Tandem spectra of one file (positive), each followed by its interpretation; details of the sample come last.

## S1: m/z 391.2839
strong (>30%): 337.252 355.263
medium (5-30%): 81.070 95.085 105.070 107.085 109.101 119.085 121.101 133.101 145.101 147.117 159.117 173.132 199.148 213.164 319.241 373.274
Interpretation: Composition C24H39O4+; not identified further. Likely class: Steroids and steroid derivatives. Observed at 222 s.
Peak formulas, by exact mass: 81.070 C6H9+; 95.085 C7H11+; 105.070 C8H9+; 107.085 C8H11+; 109.101 C8H13+; 119.085 C9H11+; 121.101 C9H13+; 133.101 C10H13+; 145.101 C11H13+; 147.117 C11H15+; 159.117 C12H15+; 173.132 C13H17+; 199.148 C15H19+ (C9H20O4 lost); 213.164 C16H21+ (C8H18O4 lost); 319.241 C24H31+ (H8O4 lost); 337.252 C24H33O+ (3 H2O lost); 355.263 C24H35O2+ (2 H2O lost); 373.274 C24H37O3+ (H2O lost)

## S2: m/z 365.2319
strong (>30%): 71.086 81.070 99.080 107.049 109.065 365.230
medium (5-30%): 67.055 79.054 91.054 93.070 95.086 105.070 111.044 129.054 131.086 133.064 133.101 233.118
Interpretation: Composition C21H33O5+; not identified further. Observed at 201 s.
Peak formulas, by exact mass: 67.055 C5H7+; 71.086 C5H11+; 79.054 C6H7+; 81.070 C6H9+; 91.054 C7H7+; 93.070 C7H9+; 95.086 C7H11+; 99.080 C6H11O+; 105.070 C8H9+; 107.049 C7H7O+; 109.065 C7H9O+; 111.044 C6H7O2+; 129.054 C6H9O3+; 131.086 C10H11+; 133.064 C9H9O+; 133.101 C10H13+; 233.118 C14H17O3+ (C7H16O2 lost); 365.230 C21H33O5+ precursor

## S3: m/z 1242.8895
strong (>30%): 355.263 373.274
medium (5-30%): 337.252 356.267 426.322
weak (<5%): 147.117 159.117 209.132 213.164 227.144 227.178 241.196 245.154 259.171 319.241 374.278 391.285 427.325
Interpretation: No confident match or formula. Observed at 207 s.

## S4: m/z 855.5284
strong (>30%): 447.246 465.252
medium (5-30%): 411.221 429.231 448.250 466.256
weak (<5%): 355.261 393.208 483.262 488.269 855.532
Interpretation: Not annotated. Observed at 205 s.

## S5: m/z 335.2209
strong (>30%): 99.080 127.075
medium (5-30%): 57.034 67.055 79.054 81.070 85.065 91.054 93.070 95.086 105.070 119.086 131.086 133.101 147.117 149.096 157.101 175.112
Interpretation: Composition C20H31O4+; not identified further. Observed at 219 s.
Peak formulas, by exact mass: 57.034 C3H5O+; 67.055 C5H7+; 79.054 C6H7+; 81.070 C6H9+; 85.065 C5H9O+; 91.054 C7H7+; 93.070 C7H9+; 95.086 C7H11+; 99.080 C6H11O+; 105.070 C8H9+; 119.086 C9H11+; 127.075 C7H11O2+; 131.086 C10H11+; 133.101 C10H13+; 147.117 C11H15+ (C9H16O4 lost); 149.096 C10H13O+ (C10H18O3 lost); 157.101 C12H13+ (C8H18O4 lost); 175.112 C12H15O+ (C8H16O3 lost)

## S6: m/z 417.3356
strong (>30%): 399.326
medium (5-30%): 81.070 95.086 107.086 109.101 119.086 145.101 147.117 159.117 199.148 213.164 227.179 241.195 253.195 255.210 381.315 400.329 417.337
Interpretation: Composition C27H45O3+; not identified further. Likely class: Steroids and steroid derivatives. Observed at 210 s.
Peak formulas, by exact mass: 81.070 C6H9+; 95.086 C7H11+; 107.086 C8H11+; 109.101 C8H13+; 119.086 C9H11+; 145.101 C11H13+; 147.117 C11H15+; 159.117 C12H15+; 199.148 C15H19+; 213.164 C16H21+; 227.179 C17H23+ (C10H22O3 lost); 241.195 C18H25+ (C9H20O3 lost); 255.210 C19H27+ (C8H18O3 lost); 381.315 C27H41O+ (2 H2O lost); 399.326 C27H43O2+ (H2O lost); 417.337 C27H45O3+ precursor

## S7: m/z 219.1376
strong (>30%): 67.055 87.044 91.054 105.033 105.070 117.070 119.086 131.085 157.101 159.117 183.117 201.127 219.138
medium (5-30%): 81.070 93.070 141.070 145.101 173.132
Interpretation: Composition C14H19O2+; not identified further. Observed at 222 s.
Peak formulas, by exact mass: 67.055 C5H7+ (C9H12O2 lost); 81.070 C6H9+ (C8H10O2 lost); 87.044 C4H7O2+ (C10H12 lost); 91.054 C7H7+ (C7H12O2 lost); 93.070 C7H9+ (C7H10O2 lost); 105.033 C7H5O+ (C7H14O lost); 105.070 C8H9+ (C6H10O2 lost); 117.070 C9H9+ (C5H10O2 lost); 119.086 C9H11+ (C5H8O2 lost); 131.085 C10H11+ (C4H8O2 lost); 141.070 C11H9+ (C3H10O2 lost); 145.101 C11H13+ (C3H6O2 lost); 157.101 C12H13+ (C2H6O2 lost); 159.117 C12H15+ (C2H4O2 lost); 173.132 C13H17+ (CH2O2 lost); 183.117 C14H15+ (2 H2O lost); 201.127 C14H17O+ (H2O lost); 219.138 C14H19O2+ precursor

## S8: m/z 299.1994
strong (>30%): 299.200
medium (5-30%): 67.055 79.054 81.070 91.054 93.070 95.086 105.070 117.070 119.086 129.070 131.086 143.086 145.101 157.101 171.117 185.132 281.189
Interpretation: Composition C20H27O2+; not identified further. Observed at 209 s.
Peak formulas, by exact mass: 67.055 C5H7+; 79.054 C6H7+; 81.070 C6H9+; 91.054 C7H7+; 93.070 C7H9+; 95.086 C7H11+; 105.070 C8H9+ (C12H18O2 lost); 117.070 C9H9+ (C11H18O2 lost); 119.086 C9H11+ (C11H16O2 lost); 129.070 C10H9+ (C10H18O2 lost); 131.086 C10H11+ (C10H16O2 lost); 143.086 C11H11+ (C9H16O2 lost); 145.101 C11H13+ (C9H14O2 lost); 157.101 C12H13+ (C8H14O2 lost); 171.117 C13H15+ (C7H12O2 lost); 185.132 C14H17+ (C6H10O2 lost); 281.189 C20H25O+ (H2O lost); 299.200 C20H27O2+ precursor

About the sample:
Source given for the study: environmental samples
MS platform: Q Exactive
Study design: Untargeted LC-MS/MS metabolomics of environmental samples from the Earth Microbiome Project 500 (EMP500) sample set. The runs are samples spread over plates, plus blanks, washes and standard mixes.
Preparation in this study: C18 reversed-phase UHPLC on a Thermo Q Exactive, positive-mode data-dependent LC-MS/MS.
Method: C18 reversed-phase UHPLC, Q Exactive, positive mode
Study: EMP 500 Metabolomics
Repository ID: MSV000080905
